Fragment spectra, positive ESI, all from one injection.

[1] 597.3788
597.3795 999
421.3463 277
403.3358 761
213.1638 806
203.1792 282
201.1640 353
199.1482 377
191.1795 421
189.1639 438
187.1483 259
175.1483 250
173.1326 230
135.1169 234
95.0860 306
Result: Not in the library, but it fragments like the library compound (CC(=O)OCC1(C)C(OC(C)=O)CCC2(C)CC3CCC4=C(CC(=O)C5C4(C)CCC(OC(C)=O)C5(C)C)CC3(C)CC21) offset by -2.0157 = -H2. Formula C36H52O7, [M+H]+. Treat the relationship as a lead only. tR 7.4 min.
Peak formulas, by exact mass: 95.0860 C7H11+; 135.1169 C10H15+; 173.1326 C13H17+; 175.1483 C13H19+; 187.1483 C14H19+; 189.1639 C14H21+; 191.1795 C14H23+; 199.1482 C15H19+; 201.1640 C15H21+; 203.1792 C15H23+; 213.1638 C16H21+; 403.3358 C30H43+; 421.3463 C30H45O+; 597.3795 C36H53O7+ (precursor)

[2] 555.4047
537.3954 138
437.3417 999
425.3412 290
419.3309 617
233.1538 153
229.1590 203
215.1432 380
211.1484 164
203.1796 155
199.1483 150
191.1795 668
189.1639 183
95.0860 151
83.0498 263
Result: The ion is C35H55O5+. Class: Prenol lipids. Confidence 1.00. tR 7.2 min.
Peak formulas, by exact mass: 83.0498 C5H7O+; 95.0860 C7H11+; 189.1639 C14H21+; 191.1795 C14H23+; 199.1483 C15H19+; 203.1796 C15H23+; 211.1484 C16H19+; 215.1432 C15H19O+; 229.1590 C16H21O+; 233.1538 C15H21O2+; 419.3309 C30H43O+; 425.3412 C29H45O2+; 437.3417 C30H45O2+; 537.3954 C35H53O4+ (H2O lost)

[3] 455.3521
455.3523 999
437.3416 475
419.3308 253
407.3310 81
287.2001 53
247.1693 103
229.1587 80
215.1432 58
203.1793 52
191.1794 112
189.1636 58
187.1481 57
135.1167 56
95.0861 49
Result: The ion is C30H47O3+. Class: Prenol lipids. Possibly formed in the source. Confidence 1.00. tR 7.3 min.
Peak formulas, by exact mass: 95.0861 C7H11+; 135.1167 C10H15+; 187.1481 C14H19+; 189.1636 C14H21+; 191.1794 C14H23+; 203.1793 C15H23+; 215.1432 C15H19O+; 229.1587 C16H21O+; 247.1693 C16H23O2+; 407.3310 C29H43O+ (CH4O2 lost); 419.3308 C30H43O+ (2 H2O lost); 437.3416 C30H45O2+ (H2O lost); 455.3523 C30H47O3+ (precursor)

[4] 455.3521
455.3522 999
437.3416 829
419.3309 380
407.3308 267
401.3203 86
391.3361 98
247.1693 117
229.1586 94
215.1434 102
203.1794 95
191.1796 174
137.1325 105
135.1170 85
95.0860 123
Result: The ion is C30H47O3+. Class: Prenol lipids. Possibly formed in the source. Confidence 1.00. tR 7.3 min.
Peak formulas, by exact mass: 95.0860 C7H11+; 135.1170 C10H15+; 137.1325 C10H17+; 191.1796 C14H23+; 203.1794 C15H23+; 215.1434 C15H19O+; 229.1586 C16H21O+; 247.1693 C16H23O2+; 391.3361 C29H43+ (CH2O2 + H2O lost); 401.3203 C30H41+ (3 H2O lost); 407.3308 C29H43O+ (CH4O2 lost); 419.3309 C30H43O+ (2 H2O lost); 437.3416 C30H45O2+ (H2O lost); 455.3522 C30H47O3+ (precursor)

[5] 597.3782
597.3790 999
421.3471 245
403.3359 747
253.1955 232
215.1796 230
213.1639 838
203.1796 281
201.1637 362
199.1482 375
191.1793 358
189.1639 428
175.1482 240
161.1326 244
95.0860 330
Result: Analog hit: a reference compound | CC(=O)OCC1(C)C(OC(C)=O)CCC2(C)CC3CCC4=C(CC(=O)C5C4(C)CCC(OC(C)=O)C5(C)C)CC3(C)CC21 | [M+H]+ | delta -2.0157 | -H2. Likely C36H52O7, observed as [M+H]+. Most simply two fewer hydrogens (one more ring or double bond), position undetermined. The link is tentative. tR 7.3 min.
Peak formulas, by exact mass: 95.0860 C7H11+; 161.1326 C12H17+; 175.1482 C13H19+; 189.1639 C14H21+; 191.1793 C14H23+; 199.1482 C15H19+; 201.1637 C15H21+; 203.1796 C15H23+; 213.1639 C16H21+; 215.1796 C16H23+; 253.1955 C19H25+; 403.3359 C30H43+; 421.3471 C30H45O+; 597.3790 C36H53O7+ (precursor)

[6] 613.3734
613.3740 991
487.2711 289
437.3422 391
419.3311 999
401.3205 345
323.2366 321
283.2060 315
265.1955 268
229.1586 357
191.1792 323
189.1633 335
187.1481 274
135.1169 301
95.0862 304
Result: The ion is C36H53O8+. Confidence 0.93. tR 7.3 min.
Peak formulas, by exact mass: 95.0862 C7H11+; 135.1169 C10H15+; 187.1481 C14H19+; 191.1792 C14H23+; 229.1586 C16H21O+; 265.1955 C20H25+; 283.2060 C20H27O+; 401.3205 C30H41+; 419.3311 C30H43O+; 437.3422 C30H45O2+; 487.2711 C28H39O7+; 613.3740 C36H53O8+ (precursor)

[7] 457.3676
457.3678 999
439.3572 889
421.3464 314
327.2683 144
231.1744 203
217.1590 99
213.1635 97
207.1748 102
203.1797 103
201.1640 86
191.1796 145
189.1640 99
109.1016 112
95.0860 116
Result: Level 3: related to the [M+H-H2O]+ ion of Panaxadiol, CC1(C)CCCC(C)(C2CCC3(C)C2C(O)CC2C4(C)CCC(O)C(C)(C)C4CCC23C)O1, with +O -H2 (+13.9793 Da). That gives C30H49O3+. Treat the relationship as a lead only. tR 7.3 min.
Peak formulas, by exact mass: 95.0860 C7H11+; 109.1016 C8H13+; 189.1640 C14H21+; 191.1796 C14H23+; 201.1640 C15H21+; 203.1797 C15H23+; 207.1748 C14H23O+; 217.1590 C15H21O+; 231.1744 C16H23O+; 421.3464 C30H45O+ (2 H2O lost); 439.3572 C30H47O2+ (H2O lost); 457.3678 C30H49O3+ (precursor)

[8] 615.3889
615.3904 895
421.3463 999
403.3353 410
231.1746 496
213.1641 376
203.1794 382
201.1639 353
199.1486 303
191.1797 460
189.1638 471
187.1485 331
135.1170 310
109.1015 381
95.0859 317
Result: Level 3: related to the [M+H]+ ion of a known compound, CC(=O)OCC1(C)C(OC(C)=O)CCC2(C)CC3CCC4=C(CC(=O)C5C4(C)CCC(OC(C)=O)C5(C)C)CC3(C)CC21, with +O (+15.9949 Da). Likely C36H54O8, observed as [M+H]+. The formula is firmer than the structure. tR 7.3 min.
Peak formulas, by exact mass: 95.0859 C7H11+; 109.1015 C8H13+; 135.1170 C10H15+; 187.1485 C14H19+; 189.1638 C14H21+; 191.1797 C14H23+; 199.1486 C15H19+; 201.1639 C15H21+; 203.1794 C15H23+; 213.1641 C16H21+; 231.1746 C16H23O+; 421.3463 C30H45O+; 615.3904 C36H55O8+ (precursor)

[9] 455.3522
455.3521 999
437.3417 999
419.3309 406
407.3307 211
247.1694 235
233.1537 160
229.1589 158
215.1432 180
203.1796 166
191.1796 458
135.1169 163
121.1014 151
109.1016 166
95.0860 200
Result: The ion is C30H47O3+. Class: Prenol lipids. Possibly formed in the source. Confidence 1.00. tR 7.2 min.
Peak formulas, by exact mass: 95.0860 C7H11+; 109.1016 C8H13+; 121.1014 C9H13+; 135.1169 C10H15+; 191.1796 C14H23+; 203.1796 C15H23+; 215.1432 C15H19O+; 229.1589 C16H21O+; 233.1537 C15H21O2+; 247.1694 C16H23O2+; 407.3307 C29H43O+ (CH4O2 lost); 419.3309 C30H43O+ (2 H2O lost); 437.3417 C30H45O2+ (H2O lost); 455.3521 C30H47O3+ (precursor)

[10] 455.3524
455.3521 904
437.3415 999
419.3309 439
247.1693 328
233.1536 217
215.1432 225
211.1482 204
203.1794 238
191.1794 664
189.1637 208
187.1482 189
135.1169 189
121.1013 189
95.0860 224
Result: The ion is C30H47O3+. Class: Prenol lipids. Possibly formed in the source. Confidence 1.00. tR 7.3 min.
Peak formulas, by exact mass: 95.0860 C7H11+; 121.1013 C9H13+; 135.1169 C10H15+; 187.1482 C14H19+; 189.1637 C14H21+; 191.1794 C14H23+; 203.1794 C15H23+; 211.1482 C16H19+; 215.1432 C15H19O+; 233.1536 C15H21O2+; 247.1693 C16H23O2+; 419.3309 C30H43O+ (2 H2O lost); 437.3415 C30H45O2+ (H2O lost); 455.3521 C30H47O3+ (precursor)

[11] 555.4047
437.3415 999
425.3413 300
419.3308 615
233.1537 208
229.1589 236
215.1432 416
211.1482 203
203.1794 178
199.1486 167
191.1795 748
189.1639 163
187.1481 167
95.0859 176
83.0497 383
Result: The ion is C35H55O5+. Class: Prenol lipids. Confidence 1.00. tR 7.3 min.
Peak formulas, by exact mass: 83.0497 C5H7O+; 95.0859 C7H11+; 187.1481 C14H19+; 189.1639 C14H21+; 191.1795 C14H23+; 199.1486 C15H19+; 203.1794 C15H23+; 211.1482 C16H19+; 215.1432 C15H19O+; 229.1589 C16H21O+; 233.1537 C15H21O2+; 419.3308 C30H43O+; 425.3413 C29H45O2+; 437.3415 C30H45O2+

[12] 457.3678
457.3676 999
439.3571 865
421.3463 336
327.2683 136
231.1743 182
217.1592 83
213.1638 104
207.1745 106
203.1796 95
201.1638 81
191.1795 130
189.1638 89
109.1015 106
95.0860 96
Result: Level 3: related to the [M+H-H2O]+ ion of Protopanaxadiol, CC(C)=CCCC(C)(O)C1CCC2(C)C1C(O)CC1C3(C)CCC(O)C(C)(C)C3CCC12C, with +O -H2 (+13.9793 Da). That gives C30H49O3+. The scaffold is a hypothesis. tR 7.4 min.
Peak formulas, by exact mass: 95.0860 C7H11+; 109.1015 C8H13+; 189.1638 C14H21+; 191.1795 C14H23+; 201.1638 C15H21+; 203.1796 C15H23+; 207.1745 C14H23O+; 217.1592 C15H21O+; 231.1743 C16H23O+; 421.3463 C30H45O+ (2 H2O lost); 439.3571 C30H47O2+ (H2O lost); 457.3676 C30H49O3+ (precursor)

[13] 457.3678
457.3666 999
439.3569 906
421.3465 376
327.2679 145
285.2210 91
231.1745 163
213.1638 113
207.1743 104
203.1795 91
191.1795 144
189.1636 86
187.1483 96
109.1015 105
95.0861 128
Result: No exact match. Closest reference: Protopanaxadiol, CC(C)=CCCC(C)(O)C1CCC2(C)C1C(O)CC1C3(C)CCC(O)C(C)(C)C3CCC12C ([M+H-H2O]+ 443.3884), shifted by +13.9793 (+O -H2). That gives C30H49O3+. The scaffold is a hypothesis. tR 7.4 min.
Peak formulas, by exact mass: 95.0861 C7H11+; 109.1015 C8H13+; 187.1483 C14H19+; 189.1636 C14H21+; 191.1795 C14H23+; 203.1795 C15H23+; 207.1743 C14H23O+; 231.1745 C16H23O+; 421.3465 C30H45O+ (2 H2O lost); 439.3569 C30H47O2+ (H2O lost); 457.3666 C30H49O3+ (precursor)

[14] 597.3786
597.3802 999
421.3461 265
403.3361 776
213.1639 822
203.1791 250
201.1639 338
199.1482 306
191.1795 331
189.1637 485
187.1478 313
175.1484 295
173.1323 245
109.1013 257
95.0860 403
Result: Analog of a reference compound (CC(=O)OCC1(C)C(OC(C)=O)CCC2(C)CC3CCC4=C(CC(=O)C5C4(C)CCC(OC(C)=O)C5(C)C)CC3(C)CC21); mass difference -2.0157, -H2. Likely C36H52O7, observed as [M+H]+. Reads as two fewer hydrogens (one more ring or double bond). The scaffold is a hypothesis. tR 7.4 min.
Peak formulas, by exact mass: 95.0860 C7H11+; 109.1013 C8H13+; 173.1323 C13H17+; 175.1484 C13H19+; 187.1478 C14H19+; 189.1637 C14H21+; 191.1795 C14H23+; 199.1482 C15H19+; 201.1639 C15H21+; 203.1791 C15H23+; 213.1639 C16H21+; 403.3361 C30H43+; 597.3802 C36H53O7+ (precursor)

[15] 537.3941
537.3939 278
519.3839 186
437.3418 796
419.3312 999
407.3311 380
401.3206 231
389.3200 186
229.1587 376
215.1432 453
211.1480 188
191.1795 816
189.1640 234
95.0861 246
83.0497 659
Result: The ion is C35H53O4+. Confidence 1.00. tR 7.4 min.
Peak formulas, by exact mass: 83.0497 C5H7O+; 95.0861 C7H11+; 189.1640 C14H21+; 191.1795 C14H23+; 211.1480 C16H19+; 215.1432 C15H19O+; 229.1587 C16H21O+; 389.3200 C29H41+; 401.3206 C30H41+; 407.3311 C29H43O+; 419.3312 C30H43O+; 437.3418 C30H45O2+; 519.3839 C35H51O3+ (H2O lost); 537.3939 C35H53O4+ (precursor)

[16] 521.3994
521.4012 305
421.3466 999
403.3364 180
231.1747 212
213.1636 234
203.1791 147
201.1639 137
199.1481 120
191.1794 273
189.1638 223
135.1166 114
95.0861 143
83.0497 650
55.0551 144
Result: The ion is C35H53O3+. Confidence 0.95. tR 7.4 min.
Peak formulas, by exact mass: 55.0551 C4H7+; 83.0497 C5H7O+; 95.0861 C7H11+; 135.1166 C10H15+; 189.1638 C14H21+; 191.1794 C14H23+; 199.1481 C15H19+; 201.1639 C15H21+; 203.1791 C15H23+; 213.1636 C16H21+; 231.1747 C16H23O+; 403.3364 C30H43+; 421.3466 C30H45O+; 521.4012 C35H53O3+ (precursor)

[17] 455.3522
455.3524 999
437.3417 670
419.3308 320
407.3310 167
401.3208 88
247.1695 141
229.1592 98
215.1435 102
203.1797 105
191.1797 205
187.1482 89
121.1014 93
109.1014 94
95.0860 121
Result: The ion is C30H47O3+. Class: Prenol lipids. Possibly formed in the source. Confidence 1.00. tR 7.3 min.
Peak formulas, by exact mass: 95.0860 C7H11+; 109.1014 C8H13+; 121.1014 C9H13+; 187.1482 C14H19+; 191.1797 C14H23+; 203.1797 C15H23+; 215.1435 C15H19O+; 229.1592 C16H21O+; 247.1695 C16H23O2+; 401.3208 C30H41+ (3 H2O lost); 407.3310 C29H43O+ (CH4O2 lost); 419.3308 C30H43O+ (2 H2O lost); 437.3417 C30H45O2+ (H2O lost); 455.3524 C30H47O3+ (precursor)

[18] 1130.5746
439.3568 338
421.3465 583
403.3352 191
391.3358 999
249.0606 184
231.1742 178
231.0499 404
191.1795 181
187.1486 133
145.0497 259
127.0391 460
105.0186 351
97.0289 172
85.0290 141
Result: Likely formula C55H84O23 ([M+NH4]+, ion C55H88NO23+). Confidence 0.91. tR 7.3 min.
Peak formulas, by exact mass: 85.0290 C4H5O2+; 97.0289 C5H5O2+; 105.0186 C3H5O4+; 127.0391 C6H7O3+; 145.0497 C6H9O4+; 187.1486 C14H19+; 191.1795 C14H23+; 231.0499 C9H11O7+; 231.1742 C16H23O+; 249.0606 C9H13O8+; 391.3358 C29H43+; 421.3465 C30H45O+; 439.3568 C30H47O2+

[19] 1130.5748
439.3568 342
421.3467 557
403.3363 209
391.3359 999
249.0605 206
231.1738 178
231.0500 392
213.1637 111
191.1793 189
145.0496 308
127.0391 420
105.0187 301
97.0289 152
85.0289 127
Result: Likely formula C55H84O23 ([M+NH4]+, ion C55H88NO23+). Confidence 0.91. tR 7.3 min.
Peak formulas, by exact mass: 85.0289 C4H5O2+; 97.0289 C5H5O2+; 105.0187 C3H5O4+; 127.0391 C6H7O3+; 145.0496 C6H9O4+; 191.1793 C14H23+; 213.1637 C16H21+; 231.0500 C9H11O7+; 249.0605 C9H13O8+; 391.3359 C29H43+; 403.3363 C30H43+; 421.3467 C30H45O+; 439.3568 C30H47O2+

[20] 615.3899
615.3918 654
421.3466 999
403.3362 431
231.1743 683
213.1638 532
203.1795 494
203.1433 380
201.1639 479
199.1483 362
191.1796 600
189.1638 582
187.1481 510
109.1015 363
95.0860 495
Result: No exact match. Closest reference: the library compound, CC(=O)OCC1(C)C(OC(C)=O)CCC2(C)CC3CCC4=C(CC(=O)C5C4(C)CCC(OC(C)=O)C5(C)C)CC3(C)CC21 ([M+H]+ 599.3942), shifted by +15.9949 (+O). So [M+H]+ of C36H54O8. The formula is firmer than the structure. tR 7.4 min.
Peak formulas, by exact mass: 95.0860 C7H11+; 109.1015 C8H13+; 187.1481 C14H19+; 189.1638 C14H21+; 191.1796 C14H23+; 199.1483 C15H19+; 201.1639 C15H21+; 203.1433 C14H19O+; 203.1795 C15H23+; 213.1638 C16H21+; 231.1743 C16H23O+; 421.3466 C30H45O+; 615.3918 C36H55O8+ (precursor)

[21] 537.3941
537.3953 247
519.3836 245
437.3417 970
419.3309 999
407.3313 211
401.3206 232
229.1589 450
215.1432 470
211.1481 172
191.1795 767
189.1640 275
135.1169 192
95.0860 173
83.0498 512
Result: The ion is C35H53O4+. Confidence 1.00. tR 7.2 min.
Peak formulas, by exact mass: 83.0498 C5H7O+; 95.0860 C7H11+; 135.1169 C10H15+; 189.1640 C14H21+; 191.1795 C14H23+; 211.1481 C16H19+; 215.1432 C15H19O+; 229.1589 C16H21O+; 401.3206 C30H41+; 407.3313 C29H43O+; 419.3309 C30H43O+; 437.3417 C30H45O2+; 519.3836 C35H51O3+ (H2O lost); 537.3953 C35H53O4+ (precursor)

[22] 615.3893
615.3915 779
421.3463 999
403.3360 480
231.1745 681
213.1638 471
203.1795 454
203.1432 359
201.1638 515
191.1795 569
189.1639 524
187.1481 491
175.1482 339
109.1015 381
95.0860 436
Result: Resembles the [M+H]+ spectrum of a known compound (CC(=O)OCC1(C)C(OC(C)=O)CCC2(C)CC3CCC4=C(CC(=O)C5C4(C)CCC(OC(C)=O)C5(C)C)CC3(C)CC21, m/z 599.3942); the precursor differs by +O. Ion C36H55O8+, neutral C36H54O8. Treat the relationship as a lead only. tR 7.4 min.
Peak formulas, by exact mass: 95.0860 C7H11+; 109.1015 C8H13+; 175.1482 C13H19+; 187.1481 C14H19+; 189.1639 C14H21+; 191.1795 C14H23+; 201.1638 C15H21+; 203.1432 C14H19O+; 203.1795 C15H23+; 213.1638 C16H21+; 231.1745 C16H23O+; 421.3463 C30H45O+; 615.3915 C36H55O8+ (precursor)

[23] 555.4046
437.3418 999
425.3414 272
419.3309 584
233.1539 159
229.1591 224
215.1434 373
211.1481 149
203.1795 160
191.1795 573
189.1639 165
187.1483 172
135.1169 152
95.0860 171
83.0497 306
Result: The ion is C35H55O5+. Class: Prenol lipids. Confidence 1.00. tR 7.4 min.
Peak formulas, by exact mass: 83.0497 C5H7O+; 95.0860 C7H11+; 135.1169 C10H15+; 187.1483 C14H19+; 189.1639 C14H21+; 191.1795 C14H23+; 203.1795 C15H23+; 211.1481 C16H19+; 215.1434 C15H19O+; 229.1591 C16H21O+; 233.1539 C15H21O2+; 419.3309 C30H43O+; 425.3414 C29H45O2+; 437.3418 C30H45O2+

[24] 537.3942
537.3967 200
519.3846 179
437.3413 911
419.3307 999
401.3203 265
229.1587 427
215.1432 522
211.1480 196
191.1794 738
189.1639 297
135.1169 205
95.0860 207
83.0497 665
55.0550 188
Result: The ion is C35H53O4+. Confidence 1.00. tR 7.3 min.
Peak formulas, by exact mass: 55.0550 C4H7+; 83.0497 C5H7O+; 95.0860 C7H11+; 135.1169 C10H15+; 189.1639 C14H21+; 191.1794 C14H23+; 211.1480 C16H19+; 215.1432 C15H19O+; 229.1587 C16H21O+; 401.3203 C30H41+; 419.3307 C30H43O+; 437.3413 C30H45O2+; 519.3846 C35H51O3+ (H2O lost); 537.3967 C35H53O4+ (precursor)

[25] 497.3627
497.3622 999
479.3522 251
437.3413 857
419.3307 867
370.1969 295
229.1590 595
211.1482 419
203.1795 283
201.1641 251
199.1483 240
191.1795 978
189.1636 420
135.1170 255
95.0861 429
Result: The ion is C32H49O4+. Class: Prenol lipids. Confidence 1.00. tR 7.2 min.
Peak formulas, by exact mass: 95.0861 C7H11+; 135.1170 C10H15+; 189.1636 C14H21+; 191.1795 C14H23+; 199.1483 C15H19+; 201.1641 C15H21+; 203.1795 C15H23+; 211.1482 C16H19+; 229.1590 C16H21O+; 419.3307 C30H43O+ (C2H6O3 lost); 437.3413 C30H45O2+ (C2H4O2 lost); 479.3522 C32H47O3+ (H2O lost); 497.3622 C32H49O4+ (precursor)

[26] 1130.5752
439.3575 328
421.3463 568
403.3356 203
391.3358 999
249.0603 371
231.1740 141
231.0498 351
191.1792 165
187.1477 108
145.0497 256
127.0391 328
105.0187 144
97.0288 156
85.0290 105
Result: Likely formula C55H84O23 ([M+NH4]+, ion C55H88NO23+). Confidence 0.91. tR 7.4 min.
Peak formulas, by exact mass: 85.0290 C4H5O2+; 97.0288 C5H5O2+; 105.0187 C3H5O4+; 127.0391 C6H7O3+; 145.0497 C6H9O4+; 187.1477 C14H19+; 191.1792 C14H23+; 231.0498 C9H11O7+; 249.0603 C9H13O8+; 391.3358 C29H43+; 403.3356 C30H43+; 421.3463 C30H45O+; 439.3575 C30H47O2+

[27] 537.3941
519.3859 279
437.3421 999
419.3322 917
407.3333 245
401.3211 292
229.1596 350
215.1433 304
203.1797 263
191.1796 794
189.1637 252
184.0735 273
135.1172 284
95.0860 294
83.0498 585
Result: The ion is C35H53O4+. Confidence 1.00. tR 7.3 min.
Peak formulas, by exact mass: 83.0498 C5H7O+; 95.0860 C7H11+; 135.1172 C10H15+; 184.0735 C9H12O4+•; 189.1637 C14H21+; 191.1796 C14H23+; 203.1797 C15H23+; 215.1433 C15H19O+; 229.1596 C16H21O+; 401.3211 C30H41+; 407.3333 C29H43O+; 419.3322 C30H43O+; 437.3421 C30H45O2+; 519.3859 C35H51O3+ (H2O lost)

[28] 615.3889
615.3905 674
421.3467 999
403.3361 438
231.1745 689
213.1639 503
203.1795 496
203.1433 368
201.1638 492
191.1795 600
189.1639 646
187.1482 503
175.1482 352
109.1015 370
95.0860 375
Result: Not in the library, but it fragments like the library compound (CC(=O)OCC1(C)C(OC(C)=O)CCC2(C)CC3CCC4=C(CC(=O)C5C4(C)CCC(OC(C)=O)C5(C)C)CC3(C)CC21) offset by +15.9949 = +O. Likely C36H54O8, observed as [M+H]+. The scaffold is a hypothesis. tR 7.2 min.
Peak formulas, by exact mass: 95.0860 C7H11+; 109.1015 C8H13+; 175.1482 C13H19+; 187.1482 C14H19+; 189.1639 C14H21+; 191.1795 C14H23+; 201.1638 C15H21+; 203.1433 C14H19O+; 203.1795 C15H23+; 213.1639 C16H21+; 231.1745 C16H23O+; 421.3467 C30H45O+; 615.3905 C36H55O8+ (precursor)

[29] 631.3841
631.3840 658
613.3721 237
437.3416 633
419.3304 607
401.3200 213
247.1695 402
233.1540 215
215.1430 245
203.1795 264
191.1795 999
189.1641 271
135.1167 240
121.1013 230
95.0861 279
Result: The ion is C36H55O9+. Confidence 0.99. tR 7.2 min.
Peak formulas, by exact mass: 95.0861 C7H11+; 121.1013 C9H13+; 135.1167 C10H15+; 189.1641 C14H21+; 191.1795 C14H23+; 203.1795 C15H23+; 215.1430 C15H19O+; 233.1540 C15H21O2+; 247.1695 C16H23O2+; 401.3200 C30H41+; 437.3416 C30H45O2+; 631.3840 C36H55O9+ (precursor)

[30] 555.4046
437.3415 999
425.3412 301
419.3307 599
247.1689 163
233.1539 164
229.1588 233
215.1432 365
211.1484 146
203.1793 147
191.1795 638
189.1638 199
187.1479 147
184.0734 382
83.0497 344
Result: Level 4: C35H55O5+. tR 7.3 min.
Peak formulas, by exact mass: 83.0497 C5H7O+; 184.0734 C9H12O4+•; 187.1479 C14H19+; 189.1638 C14H21+; 191.1795 C14H23+; 203.1793 C15H23+; 211.1484 C16H19+; 215.1432 C15H19O+; 229.1588 C16H21O+; 233.1539 C15H21O2+; 419.3307 C30H43O+; 425.3412 C29H45O2+; 437.3415 C30H45O2+

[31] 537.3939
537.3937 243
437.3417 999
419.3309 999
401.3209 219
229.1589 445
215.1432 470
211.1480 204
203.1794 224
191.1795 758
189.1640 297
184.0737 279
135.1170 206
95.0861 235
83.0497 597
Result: The ion is C35H53O4+. Confidence 1.00. tR 7.3 min.
Peak formulas, by exact mass: 83.0497 C5H7O+; 95.0861 C7H11+; 135.1170 C10H15+; 184.0737 C9H12O4+•; 189.1640 C14H21+; 191.1795 C14H23+; 203.1794 C15H23+; 211.1480 C16H19+; 215.1432 C15H19O+; 229.1589 C16H21O+; 401.3209 C30H41+; 419.3309 C30H43O+; 437.3417 C30H45O2+; 537.3937 C35H53O4+ (precursor)

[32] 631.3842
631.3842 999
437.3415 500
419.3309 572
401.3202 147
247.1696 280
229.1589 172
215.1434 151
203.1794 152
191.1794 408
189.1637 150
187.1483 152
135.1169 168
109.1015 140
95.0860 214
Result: The ion is C36H55O9+. Confidence 0.99. tR 7.3 min.
Peak formulas, by exact mass: 95.0860 C7H11+; 109.1015 C8H13+; 135.1169 C10H15+; 187.1483 C14H19+; 189.1637 C14H21+; 191.1794 C14H23+; 203.1794 C15H23+; 215.1434 C15H19O+; 229.1589 C16H21O+; 247.1696 C16H23O2+; 401.3202 C30H41+; 419.3309 C30H43O+; 437.3415 C30H45O2+; 631.3842 C36H55O9+ (precursor)

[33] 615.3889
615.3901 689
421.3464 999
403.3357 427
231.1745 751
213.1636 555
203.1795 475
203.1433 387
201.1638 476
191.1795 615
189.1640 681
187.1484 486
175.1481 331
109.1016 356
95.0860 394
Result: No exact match. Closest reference: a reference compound, CC(=O)OCC1(C)C(OC(C)=O)CCC2(C)CC3CCC4=C(CC(=O)C5C4(C)CCC(OC(C)=O)C5(C)C)CC3(C)CC21 ([M+H]+ 599.3942), shifted by +15.9949 (+O). Likely C36H54O8, observed as [M+H]+. The formula is firmer than the structure. tR 7.3 min.
Peak formulas, by exact mass: 95.0860 C7H11+; 109.1016 C8H13+; 175.1481 C13H19+; 187.1484 C14H19+; 189.1640 C14H21+; 191.1795 C14H23+; 201.1638 C15H21+; 203.1433 C14H19O+; 203.1795 C15H23+; 213.1636 C16H21+; 231.1745 C16H23O+; 421.3464 C30H45O+; 615.3901 C36H55O8+ (precursor)

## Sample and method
Sample origin: Eryngium yuccifolium
Mass spectrometer: Orbitrap Fusion
Material: leaf
Setting: botanical garden, adult live plants
Title: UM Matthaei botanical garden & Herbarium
Keywords: Plant peptides
